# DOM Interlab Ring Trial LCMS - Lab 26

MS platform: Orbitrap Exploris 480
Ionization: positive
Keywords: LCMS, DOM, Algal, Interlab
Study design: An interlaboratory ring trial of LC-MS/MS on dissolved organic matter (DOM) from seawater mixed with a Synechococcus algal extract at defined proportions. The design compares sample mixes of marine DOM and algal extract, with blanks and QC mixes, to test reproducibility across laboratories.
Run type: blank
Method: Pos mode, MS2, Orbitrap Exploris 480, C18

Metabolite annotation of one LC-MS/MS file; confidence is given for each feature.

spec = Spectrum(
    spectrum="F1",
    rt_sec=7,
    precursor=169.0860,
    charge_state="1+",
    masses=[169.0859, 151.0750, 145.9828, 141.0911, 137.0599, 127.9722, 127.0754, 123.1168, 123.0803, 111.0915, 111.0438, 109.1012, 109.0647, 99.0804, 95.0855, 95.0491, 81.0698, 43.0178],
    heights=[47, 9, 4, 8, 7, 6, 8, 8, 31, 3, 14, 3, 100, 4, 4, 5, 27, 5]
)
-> Main product ions: 151.0750 C9H11O2+, 137.0599 C8H9O2+, 127.0754 C7H11O2+, 111.0438 C6H7O2+, 109.0647 C7H9O+, 81.0698 C6H9+. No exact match. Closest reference: Vanylglycol, COc1cc(C(O)CO)ccc1O ([M+H-H2O]+ 167.0703), shifted by +2.0157 (+H2). That gives C9H13O3+. The formula is firmer than the structure.

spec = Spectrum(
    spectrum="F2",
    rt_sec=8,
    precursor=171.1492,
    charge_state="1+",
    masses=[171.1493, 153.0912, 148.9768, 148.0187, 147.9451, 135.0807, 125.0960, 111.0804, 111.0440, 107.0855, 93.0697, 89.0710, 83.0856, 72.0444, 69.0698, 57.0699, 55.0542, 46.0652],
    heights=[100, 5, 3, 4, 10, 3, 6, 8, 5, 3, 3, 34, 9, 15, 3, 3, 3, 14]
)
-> Likely formula C9H18N2O ([M+H]+, ion C9H19N2O+). Confidence 0.97.
Candidates for C9H18N2O [M+H]+, with the chance of each: 3-Cyclohexyl-1,1-dimethylurea, CN(C)C(=O)NC1CCCCC1, p=0.44; something else, p=0.56

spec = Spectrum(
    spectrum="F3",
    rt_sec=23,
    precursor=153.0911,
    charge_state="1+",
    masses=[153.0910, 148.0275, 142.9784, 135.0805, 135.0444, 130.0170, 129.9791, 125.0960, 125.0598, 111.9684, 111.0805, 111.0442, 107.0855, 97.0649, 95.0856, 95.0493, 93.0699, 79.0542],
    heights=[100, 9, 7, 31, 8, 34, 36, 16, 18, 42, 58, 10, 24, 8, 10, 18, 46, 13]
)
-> Fragment formulas: 135.0805 C9H11O+, 111.0805 C7H11O+, 107.0855 C8H11+, 93.0699 C7H9+. The ion is C9H13O2+. Confidence 0.94.

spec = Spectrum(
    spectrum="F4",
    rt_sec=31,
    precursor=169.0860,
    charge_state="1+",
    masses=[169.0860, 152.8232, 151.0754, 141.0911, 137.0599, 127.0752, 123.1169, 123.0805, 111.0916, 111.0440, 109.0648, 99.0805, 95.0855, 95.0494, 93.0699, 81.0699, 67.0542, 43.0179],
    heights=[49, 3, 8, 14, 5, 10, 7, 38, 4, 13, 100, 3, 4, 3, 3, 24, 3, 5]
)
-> Assigned ions: 109.0648 C7H9O+, 81.0699 C6H9+. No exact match. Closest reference: Vanylglycol, COc1cc(C(O)CO)ccc1O ([M+H-H2O]+ 167.0703), shifted by +2.0157 (+H2). Ion formula C9H13O3+. The link is tentative.

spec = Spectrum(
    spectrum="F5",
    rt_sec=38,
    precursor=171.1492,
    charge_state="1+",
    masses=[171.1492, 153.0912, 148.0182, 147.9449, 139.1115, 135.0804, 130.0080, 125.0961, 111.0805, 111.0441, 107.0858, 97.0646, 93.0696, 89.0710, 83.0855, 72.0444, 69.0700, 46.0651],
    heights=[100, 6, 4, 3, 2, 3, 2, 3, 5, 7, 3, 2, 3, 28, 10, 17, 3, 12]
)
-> Likely formula C9H18N2O ([M+H]+, ion C9H19N2O+). Confidence 0.98.
Candidates for C9H18N2O [M+H]+, with the chance of each: 3-Cyclohexyl-1,1-dimethylurea, CN(C)C(=O)NC1CCCCC1, p=0.45; something else, p=0.55

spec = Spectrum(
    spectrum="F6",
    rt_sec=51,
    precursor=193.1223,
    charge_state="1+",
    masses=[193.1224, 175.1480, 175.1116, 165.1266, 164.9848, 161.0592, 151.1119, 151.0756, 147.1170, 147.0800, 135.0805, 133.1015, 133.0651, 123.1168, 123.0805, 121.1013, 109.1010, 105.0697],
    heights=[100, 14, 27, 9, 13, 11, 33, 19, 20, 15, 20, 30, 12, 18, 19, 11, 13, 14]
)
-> The ion is C12H17O2+. Confidence 1.00.
Candidates for C12H18O3 [M+H-H2O]+, with the chance of each: Jasmonic acid, CCC=CCC1C(=O)CCC1CC(=O)O, p=0.18; something else, p=0.82

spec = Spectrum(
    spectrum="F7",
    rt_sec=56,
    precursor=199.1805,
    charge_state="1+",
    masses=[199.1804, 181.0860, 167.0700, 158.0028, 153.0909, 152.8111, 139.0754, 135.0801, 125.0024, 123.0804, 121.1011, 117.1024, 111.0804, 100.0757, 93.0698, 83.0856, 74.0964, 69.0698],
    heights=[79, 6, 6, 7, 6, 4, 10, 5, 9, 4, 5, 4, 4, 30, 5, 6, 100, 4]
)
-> Likely formula C11H22N2O ([M+H]+, ion C11H23N2O+). Likely class: Organic carbonic acids and derivatives. Confidence 0.94.
Candidates for C11H22N2O [M+H]+, with the chance of each: 3-cyclohexyl-1,1-diethylurea, CCN(CC)C(=O)NC1CCCCC1, p=0.24; 3-(cyclopentylmethyl)-1,1-diethylurea, CCN(CC)C(=O)NCC1CCCC1, p=0.06; something else, p=0.70

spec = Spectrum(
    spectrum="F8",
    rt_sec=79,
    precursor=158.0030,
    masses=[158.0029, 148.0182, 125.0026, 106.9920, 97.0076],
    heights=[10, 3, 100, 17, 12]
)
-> No confident match or formula.

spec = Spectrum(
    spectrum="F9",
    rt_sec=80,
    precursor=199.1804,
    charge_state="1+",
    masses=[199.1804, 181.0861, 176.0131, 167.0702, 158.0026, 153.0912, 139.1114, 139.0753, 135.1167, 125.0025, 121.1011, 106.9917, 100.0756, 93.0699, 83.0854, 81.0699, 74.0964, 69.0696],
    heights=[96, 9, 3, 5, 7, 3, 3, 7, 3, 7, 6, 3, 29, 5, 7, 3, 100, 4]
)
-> Likely formula C11H22N2O ([M+H]+, ion C11H23N2O+). Confidence 0.95.
Candidates for C11H22N2O [M+H]+, with the chance of each: 3-cyclohexyl-1,1-diethylurea, CCN(CC)C(=O)NC1CCCCC1, p=0.24; 3-(cyclopentylmethyl)-1,1-diethylurea, CCN(CC)C(=O)NCC1CCCC1, p=0.06; something else, p=0.70

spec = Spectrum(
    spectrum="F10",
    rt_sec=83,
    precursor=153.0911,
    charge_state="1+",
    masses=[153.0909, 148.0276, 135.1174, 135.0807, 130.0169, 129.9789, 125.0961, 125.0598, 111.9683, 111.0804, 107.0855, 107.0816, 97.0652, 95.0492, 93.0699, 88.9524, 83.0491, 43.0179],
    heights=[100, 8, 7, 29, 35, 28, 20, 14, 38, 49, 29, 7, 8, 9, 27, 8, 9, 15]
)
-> Assigned ions: 135.0807 C9H11O+, 111.0804 C7H11O+, 107.0855 C8H11+, 93.0699 C7H9+. The ion is C9H13O2+. Confidence 0.94.

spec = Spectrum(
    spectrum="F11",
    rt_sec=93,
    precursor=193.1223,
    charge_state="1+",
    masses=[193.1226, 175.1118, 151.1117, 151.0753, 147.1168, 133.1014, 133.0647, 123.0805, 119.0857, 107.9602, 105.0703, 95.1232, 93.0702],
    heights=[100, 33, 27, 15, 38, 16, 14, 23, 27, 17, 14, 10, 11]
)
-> The ion is C12H17O2+. Confidence 1.00.

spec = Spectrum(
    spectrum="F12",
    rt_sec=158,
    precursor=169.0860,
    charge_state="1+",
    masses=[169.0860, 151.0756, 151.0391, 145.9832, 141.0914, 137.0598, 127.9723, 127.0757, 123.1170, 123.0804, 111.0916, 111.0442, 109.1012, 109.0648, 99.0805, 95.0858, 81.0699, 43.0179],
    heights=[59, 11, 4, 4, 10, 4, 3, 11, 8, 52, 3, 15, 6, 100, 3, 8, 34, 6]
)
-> Fragment formulas: 151.0756 C9H11O2+, 141.0914 C8H13O2+, 127.0757 C7H11O2+, 111.0442 C6H7O2+, 109.0648 C7H9O+, 81.0699 C6H9+. Likely formula C9H12O3 ([M+H]+, ion C9H13O3+). Confidence 0.82.
Candidates for C9H12O3 [M+H]+, with the chance of each: 3-methyl-2-(3-oxobutyl)-2H-furan-5-one, CC(=O)CCC1OC(=O)C=C1C, p=0.14; 3,5-dimethyl-5-(2-oxopropyl)furan-2-one, CC(=O)CC1(C)C=C(C)C(=O)O1, p=0.14; CC(=O)CCC1=C(C)COC1=O (in silico), p=0.05; something else, p=0.67

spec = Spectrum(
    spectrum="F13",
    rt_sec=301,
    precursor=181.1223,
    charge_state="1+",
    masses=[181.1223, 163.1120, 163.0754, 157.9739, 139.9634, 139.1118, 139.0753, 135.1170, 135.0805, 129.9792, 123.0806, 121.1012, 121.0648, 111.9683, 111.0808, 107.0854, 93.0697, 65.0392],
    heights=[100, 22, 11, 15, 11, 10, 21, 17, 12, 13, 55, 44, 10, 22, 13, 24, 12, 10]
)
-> Fragment formulas: 163.1120 C11H15O+, 139.0753 C8H11O2+, 121.1012 C9H13+, 107.0854 C8H11+. The ion is C11H17O2+. Confidence 1.00.
Candidates for C11H16O2 [M+H]+, with the chance of each: Dihydroactinidiolide, CC1(C)CCCC2(C)OC(=O)C=C12, p=0.30; 5-(but-3-en-1-yl)-3-propylfuran-2(5H)-one, C=CCCC1C=C(CCC)C(=O)O1, p=0.13; 1-(1-methoxy-2-bicyclo[2.2.2]oct-5-enyl)ethanone, COC12C=CC(CC1)CC2C(C)=O, p=0.04; something else, p=0.53

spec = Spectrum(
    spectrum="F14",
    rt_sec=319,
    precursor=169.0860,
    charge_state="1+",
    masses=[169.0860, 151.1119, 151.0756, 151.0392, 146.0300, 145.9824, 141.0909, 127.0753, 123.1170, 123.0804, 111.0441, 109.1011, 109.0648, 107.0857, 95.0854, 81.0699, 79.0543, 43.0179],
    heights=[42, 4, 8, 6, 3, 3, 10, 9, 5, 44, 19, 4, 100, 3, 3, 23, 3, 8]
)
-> The ion is C9H13O3+. Confidence 1.00.

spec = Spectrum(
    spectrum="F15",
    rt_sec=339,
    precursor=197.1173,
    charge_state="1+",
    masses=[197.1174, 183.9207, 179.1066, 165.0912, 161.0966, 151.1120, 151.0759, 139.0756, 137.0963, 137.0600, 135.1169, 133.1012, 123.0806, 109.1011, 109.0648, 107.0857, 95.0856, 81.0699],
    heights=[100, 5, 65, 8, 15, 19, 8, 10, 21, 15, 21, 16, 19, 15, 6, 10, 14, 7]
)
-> Peaks explained: 179.1066 C11H15O2+, 137.0963 C9H13O+, 135.1169 C10H15+. [M+H]+ of C11H16O3. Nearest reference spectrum Loliolide, CC1(C)CC(O)CC2(C)OC(=O)C=C12; the fit is partial, so an isomer is as likely.

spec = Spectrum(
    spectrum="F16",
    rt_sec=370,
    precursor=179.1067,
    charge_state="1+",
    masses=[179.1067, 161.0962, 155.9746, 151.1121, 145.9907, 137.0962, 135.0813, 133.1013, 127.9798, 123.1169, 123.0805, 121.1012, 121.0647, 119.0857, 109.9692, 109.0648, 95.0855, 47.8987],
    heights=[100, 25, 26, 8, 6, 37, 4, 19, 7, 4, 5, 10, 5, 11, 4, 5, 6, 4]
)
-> The ion is C11H15O2+. Confidence 1.00.

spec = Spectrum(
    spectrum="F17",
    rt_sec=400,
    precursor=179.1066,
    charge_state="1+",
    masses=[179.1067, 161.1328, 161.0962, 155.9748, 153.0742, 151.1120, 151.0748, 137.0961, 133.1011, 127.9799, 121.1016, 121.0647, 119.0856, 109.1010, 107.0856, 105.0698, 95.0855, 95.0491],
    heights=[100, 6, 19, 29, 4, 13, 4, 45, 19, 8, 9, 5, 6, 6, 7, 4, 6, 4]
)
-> The ion is C11H15O2+. Confidence 1.00.

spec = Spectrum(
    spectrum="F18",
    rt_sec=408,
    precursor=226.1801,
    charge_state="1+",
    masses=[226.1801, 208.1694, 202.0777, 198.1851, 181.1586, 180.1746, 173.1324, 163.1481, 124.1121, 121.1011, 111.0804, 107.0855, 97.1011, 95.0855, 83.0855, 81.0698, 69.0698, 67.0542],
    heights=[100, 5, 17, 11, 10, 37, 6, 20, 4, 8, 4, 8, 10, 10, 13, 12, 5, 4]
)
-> The ion is C13H24NO2+. Confidence 0.99.

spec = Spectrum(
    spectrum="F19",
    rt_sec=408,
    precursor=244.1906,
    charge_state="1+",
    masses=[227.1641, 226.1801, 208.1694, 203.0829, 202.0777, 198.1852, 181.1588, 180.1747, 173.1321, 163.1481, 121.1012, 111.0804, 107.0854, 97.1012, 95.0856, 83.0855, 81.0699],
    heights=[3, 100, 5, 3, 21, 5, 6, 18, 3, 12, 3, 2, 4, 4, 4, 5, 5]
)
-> Main product ions: 226.1801 C13H24NO2+, 181.1588 C12H21O+, 180.1747 C12H22N+, 163.1481 C12H19+. Likely formula C13H25NO3 ([M+H]+, ion C13H26NO3+). Confidence 0.97.
Candidates for C13H25NO3 [M+H]+, with the chance of each: 13-amino-13-oxotridecanoic acid, NC(=O)CCCCCCCCCCCC(=O)O (in silico), p=0.21; something else, p=0.79

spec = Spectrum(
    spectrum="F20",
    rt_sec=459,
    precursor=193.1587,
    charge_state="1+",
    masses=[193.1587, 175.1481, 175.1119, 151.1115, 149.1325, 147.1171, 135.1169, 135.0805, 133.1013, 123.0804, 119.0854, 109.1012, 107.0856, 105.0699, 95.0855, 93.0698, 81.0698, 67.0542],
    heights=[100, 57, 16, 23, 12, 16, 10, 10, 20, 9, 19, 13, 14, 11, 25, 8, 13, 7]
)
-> Main product ions: 175.1481 C13H19+, 151.1115 C10H15O+, 95.0855 C7H11+. The ion is C13H21O+. May be an in-source fragment. Confidence 1.00.

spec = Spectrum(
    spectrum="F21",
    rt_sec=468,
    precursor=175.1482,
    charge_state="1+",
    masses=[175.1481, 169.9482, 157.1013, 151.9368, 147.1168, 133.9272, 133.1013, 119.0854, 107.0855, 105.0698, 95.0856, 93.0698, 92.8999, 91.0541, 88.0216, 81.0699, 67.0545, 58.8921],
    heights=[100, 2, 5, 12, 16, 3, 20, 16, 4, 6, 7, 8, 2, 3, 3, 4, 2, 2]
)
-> Assigned ions: 147.1168 C11H15+, 133.1013 C10H13+, 119.0854 C9H11+. The ion is C13H19+. Confidence 1.00.

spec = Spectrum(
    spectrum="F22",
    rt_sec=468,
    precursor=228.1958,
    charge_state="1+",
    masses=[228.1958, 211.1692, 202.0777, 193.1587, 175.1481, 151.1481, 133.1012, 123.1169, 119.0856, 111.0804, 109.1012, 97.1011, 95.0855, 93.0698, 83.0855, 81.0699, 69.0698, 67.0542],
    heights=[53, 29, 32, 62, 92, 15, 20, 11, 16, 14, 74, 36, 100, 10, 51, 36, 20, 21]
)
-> Fragments: 193.1587 C13H21O+, 175.1481 C13H19+, 109.1012 C8H13+, 95.0855 C7H11+, 83.0855 C6H11+, 81.0699 C6H9+. The ion is C13H26NO2+. Confidence 1.00.

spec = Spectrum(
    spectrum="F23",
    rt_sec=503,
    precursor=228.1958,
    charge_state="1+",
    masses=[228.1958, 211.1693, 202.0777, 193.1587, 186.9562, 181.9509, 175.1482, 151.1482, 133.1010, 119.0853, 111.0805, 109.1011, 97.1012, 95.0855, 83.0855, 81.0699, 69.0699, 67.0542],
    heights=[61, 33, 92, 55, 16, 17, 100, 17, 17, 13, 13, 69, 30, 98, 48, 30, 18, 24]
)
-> Fragments: 175.1482 C13H19+, 109.1011 C8H13+, 95.0855 C7H11+. The ion is C13H26NO2+. Confidence 1.00.

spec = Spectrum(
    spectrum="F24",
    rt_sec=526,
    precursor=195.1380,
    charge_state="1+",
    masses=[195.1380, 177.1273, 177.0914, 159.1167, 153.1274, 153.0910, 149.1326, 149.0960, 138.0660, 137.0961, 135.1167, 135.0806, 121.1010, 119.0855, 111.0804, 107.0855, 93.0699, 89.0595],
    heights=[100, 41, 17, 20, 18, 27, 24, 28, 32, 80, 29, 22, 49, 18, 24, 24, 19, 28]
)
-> Fragments: 177.1273 C12H17O+, 137.0961 C9H13O+, 135.1167 C10H15+, 121.1010 C9H13+. The ion is C12H19O2+. Confidence 1.00.

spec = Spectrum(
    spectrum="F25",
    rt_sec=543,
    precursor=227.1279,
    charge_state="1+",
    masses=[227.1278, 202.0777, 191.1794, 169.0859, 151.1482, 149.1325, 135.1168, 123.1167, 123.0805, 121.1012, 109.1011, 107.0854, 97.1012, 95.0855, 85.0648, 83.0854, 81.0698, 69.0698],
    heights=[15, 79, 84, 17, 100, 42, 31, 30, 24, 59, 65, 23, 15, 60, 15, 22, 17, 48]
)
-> Fragment formulas: 121.1012 C9H13+, 109.1011 C8H13+, 95.0855 C7H11+. Likely formula C12H18O4 ([M+H]+, ion C12H19O4+). Confidence 0.92.

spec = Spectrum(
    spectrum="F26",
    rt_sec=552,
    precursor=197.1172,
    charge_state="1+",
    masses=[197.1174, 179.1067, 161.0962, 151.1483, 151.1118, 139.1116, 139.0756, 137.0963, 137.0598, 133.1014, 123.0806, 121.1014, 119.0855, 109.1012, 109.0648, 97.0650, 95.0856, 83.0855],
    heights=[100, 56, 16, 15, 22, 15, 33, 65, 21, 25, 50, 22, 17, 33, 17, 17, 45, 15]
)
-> The ion is C11H17O3+. Confidence 1.00.

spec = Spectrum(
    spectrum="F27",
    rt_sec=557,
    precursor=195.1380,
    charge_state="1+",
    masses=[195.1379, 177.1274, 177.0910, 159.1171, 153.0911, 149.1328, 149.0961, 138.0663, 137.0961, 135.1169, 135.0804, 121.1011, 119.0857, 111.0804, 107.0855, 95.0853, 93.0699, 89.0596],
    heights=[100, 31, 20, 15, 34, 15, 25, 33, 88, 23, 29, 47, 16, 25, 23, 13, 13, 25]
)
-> Fragment formulas: 177.1274 C12H17O+, 153.0911 C9H13O2+, 137.0961 C9H13O+, 135.0804 C9H11O+, 121.1011 C9H13+, 111.0804 C7H11O+. The ion is C12H19O2+. Confidence 1.00.

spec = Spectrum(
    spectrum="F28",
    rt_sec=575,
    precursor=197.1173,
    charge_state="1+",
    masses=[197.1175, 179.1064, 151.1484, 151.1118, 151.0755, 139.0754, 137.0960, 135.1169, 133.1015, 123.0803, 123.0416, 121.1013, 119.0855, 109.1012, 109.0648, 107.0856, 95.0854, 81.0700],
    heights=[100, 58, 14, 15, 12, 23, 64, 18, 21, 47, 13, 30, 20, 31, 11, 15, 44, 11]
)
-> Fragment formulas: 179.1064 C11H15O2+, 137.0960 C9H13O+, 95.0854 C7H11+. The ion is C11H17O3+. Confidence 1.00.

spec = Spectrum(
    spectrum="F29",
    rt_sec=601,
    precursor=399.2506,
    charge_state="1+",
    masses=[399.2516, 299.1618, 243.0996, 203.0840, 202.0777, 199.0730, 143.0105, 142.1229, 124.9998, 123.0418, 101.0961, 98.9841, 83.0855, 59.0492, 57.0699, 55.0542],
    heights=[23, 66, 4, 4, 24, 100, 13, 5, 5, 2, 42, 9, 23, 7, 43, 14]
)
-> Main product ions: 299.1618 C12H28O6P+, 199.0730 C6H16O5P+. Best structure, with high confidence: Tri(butoxyethyl)phosphate, CCCCOCCOP(=O)(OCCOCCCC)OCCOCCCC (C18H39O7P, [M+H]+). Confidence 0.96.
Candidates for C18H39O7P [M+H]+, with the chance of each: Tri(butoxyethyl)phosphate, CCCCOCCOP(=O)(OCCOCCCC)OCCOCCCC, p=0.96; something else, p=0.04
